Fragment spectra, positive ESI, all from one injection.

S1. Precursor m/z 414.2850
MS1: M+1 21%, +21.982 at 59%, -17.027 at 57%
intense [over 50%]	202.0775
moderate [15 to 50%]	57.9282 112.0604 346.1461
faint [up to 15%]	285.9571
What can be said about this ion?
Not annotated. Retention 197 s. Collision energy 23.

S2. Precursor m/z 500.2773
intense [over 50%]	359.2578 [C23H35O3+ (C2H8NO4P lost)]
moderate [15 to 50%]	236.2290 345.6906
What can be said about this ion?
Ion formula C25H43NO7P+; adduct and structure open. Retention 200 s. Collision energy 23.

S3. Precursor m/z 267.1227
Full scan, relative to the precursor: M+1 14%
intense [over 50%]	267.1227 [C14H19O5+ precursor]
moderate [15 to 50%]	107.0491 [C7H7O+ (C7H12O4 lost)]
faint [up to 15%]	71.0490 [C4H7O+ (C10H12O4 lost)] 83.0492 [C5H7O+ (C9H12O4 lost)] 101.0597 [C5H9O2+ (C9H10O3 lost)] 149.0596 [C9H9O2+ (C5H10O3 lost)] 159.0803 [C11H11O+ (C3H8O4 lost)] 161.0808 [C7H13O4+ (C7H6O lost)]
Annotation?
Ion formula C14H19O5+; adduct and structure open. Retention 202 s. Collision energy 23.

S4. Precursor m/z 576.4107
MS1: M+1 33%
intense [over 50%]	133.0858 [C6H13O3+] 149.0235 [C8H5O3+] 193.0495 [C10H9O4+] 559.3831 [C30H55O9+ (NH3 lost)]
moderate [15 to 50%]	89.0597 [C4H9O2+] 177.1121 [C8H17O4+] 277.2160 [C18H29O2+] 321.2422 447.2583 [C22H39O9+ (C8H19N lost)] 533.1077 576.4062 [C30H58NO9+ precursor]
faint [up to 15%]	108.0907 166.0482 349.8649 462.9050
What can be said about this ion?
Likely formula C30H54O9 ([M+NH4]+, ion C30H58NO9+). Retention 203 s. Collision energy 23.
Chance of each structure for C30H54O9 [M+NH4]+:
  Anapoe-X-114, CC(C)(C)CC(C)(C)c1ccc(OCCOCCOCCOCCOCCOCCOCCOCCO)cc1 0.48
  CCCCCCCCc1ccc(OCCOCCOCCOCCOCCOCCOCCOCCO)cc1 0.04
  not listed 0.48

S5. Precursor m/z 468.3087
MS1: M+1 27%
intense [over 50%]	184.0732 [C5H15NO4P+] 468.3078 [C22H47NO7P+ precursor]
moderate [15 to 50%]	104.1068 [C5H14NO+] 263.2370 280.2635 [C18H34NO+ (C4H13O6P lost)]
faint [up to 15%]	67.0395 110.8534 206.0633 224.7842 244.8681 283.1743 285.8689 401.1241 431.3628 440.5031 450.2982 [C22H45NO6P+ (H2O lost)]
What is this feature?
Fragments are those of a lysophosphatidylcholine. Mass fits LPC 14:0, C22H46NO7P, as [M+H]+. The spectrum gives chain length, not branching or attachment site. Retention 205 s. Collision energy 23.

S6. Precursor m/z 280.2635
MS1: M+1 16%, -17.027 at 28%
intense [over 50%]	280.2635 [C18H34NO+ precursor]
moderate [15 to 50%]	245.2265 [C18H29+ (H2O + NH3 lost)] 263.2369 [C18H31O+ (NH3 lost)]
faint [up to 15%]	211.0931
Best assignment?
Ion formula C18H34NO+; adduct and structure open. Retention 209 s. Collision energy 23.

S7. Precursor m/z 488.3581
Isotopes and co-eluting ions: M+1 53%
intense [over 50%]	359.2061 [C18H31O7+ (C8H19N lost)] 471.3309 [C26H47O7+ (NH3 lost)]
moderate [15 to 50%]	87.9130 89.0598 133.0861 397.2640 419.1366
Identity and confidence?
Best ion formula, uncertain: C26H50NO7+. Retention 210 s. Collision energy 23.

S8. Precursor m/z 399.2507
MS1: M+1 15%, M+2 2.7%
intense [over 50%]	199.0731 [C6H16O5P+] 299.1617 [C12H28O6P+ (*OP(=O)(OCCOCCCC)OCCOCCCC)]
moderate [15 to 50%]	57.0698 [C4H9+ (*CCCC)] 101.0959 [C6H13O+ (*CCOCCCC)] 399.2498 [C18H40O7P+ precursor]
faint [up to 15%]	55.0542 [C4H7+] 83.0852 [C6H11+] 112.8616 173.0311 179.1997 268.1190 328.8995
Annotation?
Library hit: Tri(butoxyethyl)phosphate; C18H39O7P; [M+H]+; CCCCOCCOP(=O)(OCCOCCCC)OCCOCCCC. A positional isomer or stereoisomer could give the same spectrum. Retention 212 s. Collision energy 23.

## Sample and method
Organism or sample type: Homo sapiens
Instrument: Thermo Orbitrap Exploris 240
Sample metadata: strain: HFF-hTERT fibroblasts; time: 24 hours post infection; material: cultured fibroblast cells; treatment: HCMV infection (TB40/E-GFP)
Title: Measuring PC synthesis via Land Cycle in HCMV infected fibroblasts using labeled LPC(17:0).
